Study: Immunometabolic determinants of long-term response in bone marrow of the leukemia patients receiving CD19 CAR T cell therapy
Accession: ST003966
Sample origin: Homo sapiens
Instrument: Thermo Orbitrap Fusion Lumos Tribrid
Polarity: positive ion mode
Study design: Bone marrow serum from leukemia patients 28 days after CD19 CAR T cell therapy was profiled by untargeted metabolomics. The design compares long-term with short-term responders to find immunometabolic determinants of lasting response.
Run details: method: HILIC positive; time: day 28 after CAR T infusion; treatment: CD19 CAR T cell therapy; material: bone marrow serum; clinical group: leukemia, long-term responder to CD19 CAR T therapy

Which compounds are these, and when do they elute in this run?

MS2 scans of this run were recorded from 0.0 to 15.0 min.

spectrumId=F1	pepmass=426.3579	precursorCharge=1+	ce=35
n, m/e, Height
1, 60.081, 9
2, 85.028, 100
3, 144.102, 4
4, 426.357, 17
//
Composition C25H48NO4+; not identified further. Confidence 1.00. It comes off at 5.14 min.
Peaks:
426.357 = C25H48NO4+ precursor
85.028 = C4H5O2+
60.081 = C3H10N+

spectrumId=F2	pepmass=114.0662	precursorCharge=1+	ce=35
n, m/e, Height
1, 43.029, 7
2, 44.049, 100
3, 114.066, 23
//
Composition C4H8N3O+; not identified further. May be an in-source fragment. Confidence 1.00. It comes off at 4.25 min.
Peaks:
114.066 = C4H8N3O+ precursor
44.049 = C2H6N+ loss of C2H2N2O

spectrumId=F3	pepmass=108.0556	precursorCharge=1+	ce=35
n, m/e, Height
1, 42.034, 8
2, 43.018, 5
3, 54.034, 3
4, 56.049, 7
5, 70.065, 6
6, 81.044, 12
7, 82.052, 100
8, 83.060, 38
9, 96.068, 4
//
Composition C5H6N3+; not identified further. Confidence 0.99. It comes off at 4.09 min.
Peaks:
81.044 = C4H5N2+ loss of HCN
42.034 = C2H4N+ loss of C3H2N2

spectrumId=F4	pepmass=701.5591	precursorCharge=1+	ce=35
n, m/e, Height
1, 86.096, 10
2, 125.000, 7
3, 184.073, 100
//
[M+H]+ of SM 34:2;O2, C39H77N2O6P. Confidence 0.97. It comes off at 4.86 min.
Peaks:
184.073 = C5H15NO4P+
125.000 = C2H6O4P+
86.096 = C5H12N+

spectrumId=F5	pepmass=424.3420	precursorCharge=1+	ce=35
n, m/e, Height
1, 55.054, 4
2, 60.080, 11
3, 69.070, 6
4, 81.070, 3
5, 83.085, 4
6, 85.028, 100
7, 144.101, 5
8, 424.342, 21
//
Composition C25H46NO4+; not identified further. Likely class: Fatty Acyls. Confidence 1.00. It comes off at 5.13 min.
Peaks:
424.342 = C25H46NO4+ precursor
144.101 = C7H14NO2+
85.028 = C4H5O2+
69.070 = C5H9+
60.080 = C3H10N+
55.054 = C4H7+

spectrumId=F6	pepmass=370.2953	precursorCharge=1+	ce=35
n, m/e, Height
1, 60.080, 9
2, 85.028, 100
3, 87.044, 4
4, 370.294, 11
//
[M+H]+ of CAR 14:1, C21H39NO4 (rule-based lipid annotation). The chain is known only by its carbons and double bonds. It comes off at 4.84 min.
Peaks:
370.294 = C21H40NO4+ precursor
87.044 = C4H7O2+
85.028 = C4H5O2+
60.080 = C3H10N+

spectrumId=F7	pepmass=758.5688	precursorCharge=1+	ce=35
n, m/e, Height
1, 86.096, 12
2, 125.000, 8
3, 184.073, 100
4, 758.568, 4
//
[M+H]+ of PC 34:2, C42H80NO8P. Confidence 0.98. It comes off at 3.22 min.
Peaks:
758.568 = C42H81NO8P+ precursor
184.073 = C5H15NO4P+
125.000 = C2H6O4P+
86.096 = C5H12N+

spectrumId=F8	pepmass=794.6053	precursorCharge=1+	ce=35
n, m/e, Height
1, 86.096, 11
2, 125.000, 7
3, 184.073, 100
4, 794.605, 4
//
Level 3: PC O-38:5 | C46H84NO7P | [M+H]+. It comes off at 2.76 min.
Peaks:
794.605 = C46H85NO7P+ precursor
184.073 = C5H15NO4P+
125.000 = C2H6O4P+
86.096 = C5H12N+

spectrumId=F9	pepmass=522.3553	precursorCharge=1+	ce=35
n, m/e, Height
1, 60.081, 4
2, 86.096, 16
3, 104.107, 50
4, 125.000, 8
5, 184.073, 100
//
LPC 18:1, C26H52NO7P, [M+H]+; lysophosphatidylcholine by its class-specific fragments. The chain is known only by its carbons and double bonds. It comes off at 2.72 min.
Peaks:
184.073 = C5H15NO4P+
125.000 = C2H6O4P+
104.107 = C5H14NO+
86.096 = C5H12N+

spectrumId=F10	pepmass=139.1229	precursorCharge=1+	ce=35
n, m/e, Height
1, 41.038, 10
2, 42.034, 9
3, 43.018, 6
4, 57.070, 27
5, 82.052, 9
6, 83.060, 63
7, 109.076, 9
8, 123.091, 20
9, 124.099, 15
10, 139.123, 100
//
Composition C8H15N2+; not identified further. Confidence 0.99. It comes off at 3.31 min.
Peaks:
139.123 = C8H15N2+ precursor
123.091 = C7H11N2+ loss of CH4
109.076 = C6H9N2+ loss of C2H6
83.060 = C4H7N2+ loss of C4H8
57.070 = C4H9+ loss of C4H6N2
42.034 = C2H4N+ loss of C6H11N
41.038 = C3H5+ loss of C5H10N2

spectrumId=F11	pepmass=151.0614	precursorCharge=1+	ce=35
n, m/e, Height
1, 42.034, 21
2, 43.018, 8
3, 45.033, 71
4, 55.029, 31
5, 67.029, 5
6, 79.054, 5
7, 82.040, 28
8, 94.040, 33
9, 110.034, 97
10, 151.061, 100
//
Composition C6H7N4O+; not identified further. Confidence 1.00. It comes off at 3.61 min.
Peaks:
151.061 = C6H7N4O+ precursor
110.034 = C4H4N3O+ loss of C2H3N
94.040 = C4H4N3+ loss of C2H3NO
82.040 = C3H4N3+ loss of C3H3NO
67.029 = C3H3N2+ loss of C3H4N2O
55.029 = C2H3N2+ loss of C4H4N2O
45.033 = C2H5O+ loss of C4H2N4
43.018 = C2H3O+ loss of C4H4N4
42.034 = C2H4N+ loss of C4H3N3O

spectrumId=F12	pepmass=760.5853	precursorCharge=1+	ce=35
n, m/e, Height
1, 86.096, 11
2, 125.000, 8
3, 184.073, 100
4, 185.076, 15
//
Lipid: PC 34:1 (C42H82NO8P, [M+H]+). It comes off at 2.87 min.
Peaks:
184.073 = C5H15NO4P+
125.000 = C2H6O4P+
86.096 = C5H12N+

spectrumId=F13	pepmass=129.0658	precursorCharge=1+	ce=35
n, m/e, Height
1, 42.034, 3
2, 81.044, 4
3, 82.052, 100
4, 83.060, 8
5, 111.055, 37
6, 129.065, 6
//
C5H9N2O2+; most likely C5H8N2O2 as [M+H]+. No structure assigned. Confidence 0.96. It comes off at 4.51 min.
Peaks:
129.065 = C5H9N2O2+ precursor
111.055 = C5H7N2O+ loss of H2O
83.060 = C4H7N2+ loss of CH2O2
Chance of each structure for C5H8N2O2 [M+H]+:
2-(1H-imidazol-5-yl)ethane-1,1-diol, OC(O)Cc1cnc[nH]1 (36%)
2-(1H-imidazol-2-yl)ethane-1,1-diol, OC(O)Cc1ncc[nH]1 (12%)
1-(1H-imidazol-2-yl)ethane-1,2-diol, OCC(O)c1ncc[nH]1 (6%)
something else (46%)

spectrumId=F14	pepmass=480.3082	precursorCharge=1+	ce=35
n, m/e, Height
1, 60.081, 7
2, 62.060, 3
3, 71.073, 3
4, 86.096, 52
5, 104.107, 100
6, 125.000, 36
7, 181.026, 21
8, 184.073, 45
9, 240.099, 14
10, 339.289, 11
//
Composition C23H47NO7P+; not identified further. Likely class: Glycerophospholipids. Confidence 1.00. It comes off at 5.38 min.
Peaks:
339.289 = C21H39O3+ loss of C2H8NO4P
240.099 = C8H19NO5P+
184.073 = C5H15NO4P+
181.026 = C5H10O5P+
125.000 = C2H6O4P+
104.107 = C5H14NO+
86.096 = C5H12N+
60.081 = C3H10N+

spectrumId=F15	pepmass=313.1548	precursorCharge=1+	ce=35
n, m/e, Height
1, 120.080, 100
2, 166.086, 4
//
[M+H]+ of C18H20N2O3: Phe-Phe, NC(Cc1ccccc1)C(=O)NC(Cc1ccccc1)C(=O)O, or an isomer much like it. Likely class: Carboxylic acids and derivatives. Confidence 0.96. It comes off at 4.69 min.
Peaks:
120.080 = C8H10N+ loss of C10H11NO3
Chance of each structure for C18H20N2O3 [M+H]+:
Phe-Phe, NC(Cc1ccccc1)C(=O)NC(Cc1ccccc1)C(=O)O (96%)
something else (4%)

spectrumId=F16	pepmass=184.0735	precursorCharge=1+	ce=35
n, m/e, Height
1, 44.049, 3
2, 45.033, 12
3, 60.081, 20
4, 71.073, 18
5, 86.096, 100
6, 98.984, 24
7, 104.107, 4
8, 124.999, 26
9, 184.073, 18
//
Composition C5H15NO4P+; not identified further. May be an in-source fragment. Confidence 1.00. It comes off at 3.24 min.
Peaks:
184.073 = C5H15NO4P+ precursor
124.999 = C2H6O4P+ loss of C3H9N
98.984 = H4O4P+ loss of C5H11N
86.096 = C5H12N+ loss of H3PO4
60.081 = C3H10N+ loss of C2H5O4P
45.033 = C2H5O+ loss of C3H10NO3P

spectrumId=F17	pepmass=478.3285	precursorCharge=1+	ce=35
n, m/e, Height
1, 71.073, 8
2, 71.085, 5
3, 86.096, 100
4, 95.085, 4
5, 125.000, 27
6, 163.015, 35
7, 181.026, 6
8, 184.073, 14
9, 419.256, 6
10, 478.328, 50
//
[M+H-H2O]+ of LPC 16:0, C24H50NO7P. Confidence 0.94. It comes off at 5.51 min.
Peaks:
478.328 = C24H49NO6P+ precursor
419.256 = C21H40O6P+ loss of C3H9N
184.073 = C5H15NO4P+
181.026 = C5H10O5P+
163.015 = C5H8O4P+
125.000 = C2H6O4P+
95.085 = C7H11+
86.096 = C5H12N+
71.085 = C5H11+

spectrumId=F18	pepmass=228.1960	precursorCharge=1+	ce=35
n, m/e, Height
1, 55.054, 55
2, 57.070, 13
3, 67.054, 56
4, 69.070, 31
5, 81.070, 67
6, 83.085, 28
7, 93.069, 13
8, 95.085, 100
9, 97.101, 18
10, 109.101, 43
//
Composition C13H26NO2+; not identified further. Confidence 1.00. It comes off at 2.40 min.
Peaks:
109.101 = C8H13+ loss of C5H13NO2
97.101 = C7H13+ loss of C6H13NO2
95.085 = C7H11+ loss of C6H15NO2
93.069 = C7H9+ loss of C6H17NO2
83.085 = C6H11+ loss of C7H15NO2
81.070 = C6H9+ loss of C7H17NO2
69.070 = C5H9+ loss of C8H17NO2
67.054 = C5H7+ loss of C8H19NO2
57.070 = C4H9+ loss of C9H17NO2
55.054 = C4H7+ loss of C9H19NO2

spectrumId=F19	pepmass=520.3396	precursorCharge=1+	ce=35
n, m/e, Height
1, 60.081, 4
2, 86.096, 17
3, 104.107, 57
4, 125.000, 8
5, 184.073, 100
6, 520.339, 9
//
[M+H]+ of LPC 18:2, C26H50NO7P (rule-based lipid annotation). Double-bond position and branching are not determined. It comes off at 2.51 min.
Peaks:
520.339 = C26H51NO7P+ precursor
184.073 = C5H15NO4P+
125.000 = C2H6O4P+
104.107 = C5H14NO+
86.096 = C5H12N+
60.081 = C3H10N+

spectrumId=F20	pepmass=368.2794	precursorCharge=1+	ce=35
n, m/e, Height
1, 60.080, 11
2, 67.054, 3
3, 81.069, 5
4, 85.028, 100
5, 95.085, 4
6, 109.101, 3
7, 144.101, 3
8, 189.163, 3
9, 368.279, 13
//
Composition C21H38NO4+; not identified further. Likely class: Fatty Acyls. Confidence 1.00. It comes off at 5.28 min.
Peaks:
368.279 = C21H38NO4+ precursor
95.085 = C7H11+
85.028 = C4H5O2+
81.069 = C6H9+
60.080 = C3H10N+

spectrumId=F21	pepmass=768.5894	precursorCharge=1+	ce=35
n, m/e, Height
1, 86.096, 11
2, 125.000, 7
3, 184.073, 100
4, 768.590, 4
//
ether phosphatidylcholine; PC O-36:4; C44H82NO7P; [M+H]+. Sum composition; the individual chains are not resolved. It comes off at 2.89 min.
Peaks:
768.590 = C44H83NO7P+ precursor
184.073 = C5H15NO4P+
125.000 = C2H6O4P+
86.096 = C5H12N+

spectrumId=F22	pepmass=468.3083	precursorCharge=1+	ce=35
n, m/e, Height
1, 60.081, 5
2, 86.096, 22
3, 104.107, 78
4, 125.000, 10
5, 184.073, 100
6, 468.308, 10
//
Lipid: LPC 14:0 (C22H46NO7P, [M+H]+). The spectrum gives chain length, not branching or attachment site. It comes off at 5.39 min.
Peaks:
468.308 = C22H47NO7P+ precursor
184.073 = C5H15NO4P+
125.000 = C2H6O4P+
104.107 = C5H14NO+
86.096 = C5H12N+
60.081 = C3H10N+

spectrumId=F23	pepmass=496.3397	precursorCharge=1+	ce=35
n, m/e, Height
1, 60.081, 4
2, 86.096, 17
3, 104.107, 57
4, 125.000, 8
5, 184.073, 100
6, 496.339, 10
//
Level 3: LPC 16:0 | C24H50NO7P | [M+H]+. It comes off at 2.51 min.
Peaks:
496.339 = C24H51NO7P+ precursor
184.073 = C5H15NO4P+
125.000 = C2H6O4P+
104.107 = C5H14NO+
86.096 = C5H12N+
60.081 = C3H10N+

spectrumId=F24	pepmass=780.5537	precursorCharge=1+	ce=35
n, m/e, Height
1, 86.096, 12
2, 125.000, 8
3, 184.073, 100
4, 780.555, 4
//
C44H79NO8P+; most likely C44H78NO8P as [M+H]+. No structure assigned. Likely class: Glycerophospholipids. Confidence 1.00. It comes off at 2.97 min.
Peaks:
780.555 = C44H79NO8P+ precursor
184.073 = C5H15NO4P+
125.000 = C2H6O4P+
86.096 = C5H12N+

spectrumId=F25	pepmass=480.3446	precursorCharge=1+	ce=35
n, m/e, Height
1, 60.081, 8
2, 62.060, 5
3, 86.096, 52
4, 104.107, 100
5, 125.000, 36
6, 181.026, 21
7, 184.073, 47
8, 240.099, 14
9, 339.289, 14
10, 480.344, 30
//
C24H51NO6P+; most likely C24H50NO6P as [M+H]+. No structure assigned. Likely class: Glycerophospholipids. Confidence 0.94. It comes off at 5.37 min.
Peaks:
480.344 = C24H51NO6P+ precursor
339.289 = C21H39O3+ loss of C3H12NO3P
240.099 = C8H19NO5P+
184.073 = C5H15NO4P+
181.026 = C5H10O5P+
125.000 = C2H6O4P+
104.107 = C5H14NO+
86.096 = C5H12N+
62.060 = C2H8NO+
60.081 = C3H10N+

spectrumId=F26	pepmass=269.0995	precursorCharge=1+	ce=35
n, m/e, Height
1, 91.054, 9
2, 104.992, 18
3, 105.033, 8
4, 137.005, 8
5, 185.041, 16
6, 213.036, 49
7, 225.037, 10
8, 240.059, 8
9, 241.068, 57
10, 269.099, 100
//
[M+H]+ of C17H16OS: 2,4-Diethyl-thioxanthen-9-one, CCc1cc(CC)c2sc3ccccc3c(=O)c2c1, or an isomer much like it. Likely class: Benzothiophenes. Confidence 0.90. It comes off at 3.76 min.
Peaks:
269.099 = C17H17OS+ precursor
241.068 = C15H13OS+ loss of C2H4
240.059 = C15H12OS+•
225.037 = C14H9OS+ loss of C3H8
213.036 = C13H9OS+ loss of C4H8
185.041 = C12H9S+ loss of C5H8O
137.005 = C7H5OS+ loss of C10H12
105.033 = C7H5O+ loss of C10H12S
91.054 = C7H7+ loss of C10H10OS
Chance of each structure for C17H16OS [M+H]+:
2,4-Diethyl-thioxanthen-9-one, CCc1cc(CC)c2sc3ccccc3c(=O)c2c1 (45%)
something else (55%)

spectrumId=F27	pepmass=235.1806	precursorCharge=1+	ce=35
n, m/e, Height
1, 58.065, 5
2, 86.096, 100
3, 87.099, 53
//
C14H23N2O+; most likely C14H22N2O as [M+H]+. No structure assigned. Likely class: Benzene and substituted derivatives. Confidence 0.99. It comes off at 3.66 min.
Peaks:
86.096 = C5H12N+ loss of C9H11NO
58.065 = C3H8N+ loss of C11H15NO

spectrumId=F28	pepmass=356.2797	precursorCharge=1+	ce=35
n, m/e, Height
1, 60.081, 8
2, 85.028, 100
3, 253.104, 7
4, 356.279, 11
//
Lipid: CAR 13:1 (C20H37NO4, [M+H]+). It comes off at 5.34 min.
Peaks:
356.279 = C20H38NO4+ precursor
85.028 = C4H5O2+
60.081 = C3H10N+

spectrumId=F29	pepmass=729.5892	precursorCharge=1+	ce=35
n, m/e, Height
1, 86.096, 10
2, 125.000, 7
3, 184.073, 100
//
C41H82N2O6P+; most likely C41H81N2O6P as [M+H]+. No structure assigned. Likely class: Sphingolipids. Confidence 0.96. It comes off at 5.24 min.
Peaks:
184.073 = C5H15NO4P+
125.000 = C2H6O4P+
86.096 = C5H12N+

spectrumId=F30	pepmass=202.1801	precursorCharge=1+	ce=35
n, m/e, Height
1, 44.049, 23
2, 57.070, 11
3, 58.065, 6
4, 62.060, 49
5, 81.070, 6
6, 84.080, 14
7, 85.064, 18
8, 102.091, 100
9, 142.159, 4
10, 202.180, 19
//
Level 2: 4-Hydroxy-1-(2-hydroxyethyl)-2,2,6,6-tetramethylpiperidine | C11H23NO2 | [M+H]+ | OCCN1C(C)(C)CC(O)CC1(C)C. It comes off at 4.41 min.
Peaks:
202.180 = C11H24NO2+ precursor
102.091 = C5H12NO+ loss of C6H12O
85.064 = C5H9O+ loss of C6H15NO
84.080 = C5H10N+ tetrahydropyridinium (piperidine type)
81.070 = C6H9+ loss of C5H15NO2
62.060 = C2H8NO+ loss of C9H16O
58.065 = C3H8N+ loss of C8H16O2
57.070 = C4H9+ loss of C7H15NO2
44.049 = C2H6N+ loss of C9H18O2

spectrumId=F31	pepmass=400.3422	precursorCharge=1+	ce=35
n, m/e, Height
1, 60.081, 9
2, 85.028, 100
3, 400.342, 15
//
Composition C23H46NO4+; not identified further. Likely class: Fatty Acyls. Confidence 1.00. It comes off at 5.15 min.
Peaks:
400.342 = C23H46NO4+ precursor
85.028 = C4H5O2+
60.081 = C3H10N+

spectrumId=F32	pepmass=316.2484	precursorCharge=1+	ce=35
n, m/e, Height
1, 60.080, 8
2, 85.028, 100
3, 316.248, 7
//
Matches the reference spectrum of CAR 10:0: C17H33NO4, ion [M+H]+. Branching and the place of the chain on the backbone are not determined. It comes off at 5.44 min.
Peaks:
316.248 = C17H34NO4+ precursor
85.028 = C4H5O2+
60.080 = C3H10N+

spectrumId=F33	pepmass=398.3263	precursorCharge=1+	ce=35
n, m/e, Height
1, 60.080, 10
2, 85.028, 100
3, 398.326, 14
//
Fragments are those of a acylcarnitine. Mass fits CAR 16:1, C23H43NO4, as [M+H]+. It comes off at 5.18 min.
Peaks:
398.326 = C23H44NO4+ precursor
85.028 = C4H5O2+
60.080 = C3H10N+

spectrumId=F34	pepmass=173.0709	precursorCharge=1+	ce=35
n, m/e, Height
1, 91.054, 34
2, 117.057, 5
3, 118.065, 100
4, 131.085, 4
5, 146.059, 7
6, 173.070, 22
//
C10H9N2O+; most likely C10H8N2O as [M+H]+. No structure assigned. Confidence 0.92. It comes off at 2.62 min.
Peaks:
173.070 = C10H9N2O+ precursor
146.059 = C9H8NO+ loss of HCN
118.065 = C8H8N+ loss of C2HNO
91.054 = C7H7+ loss of C3H2N2O
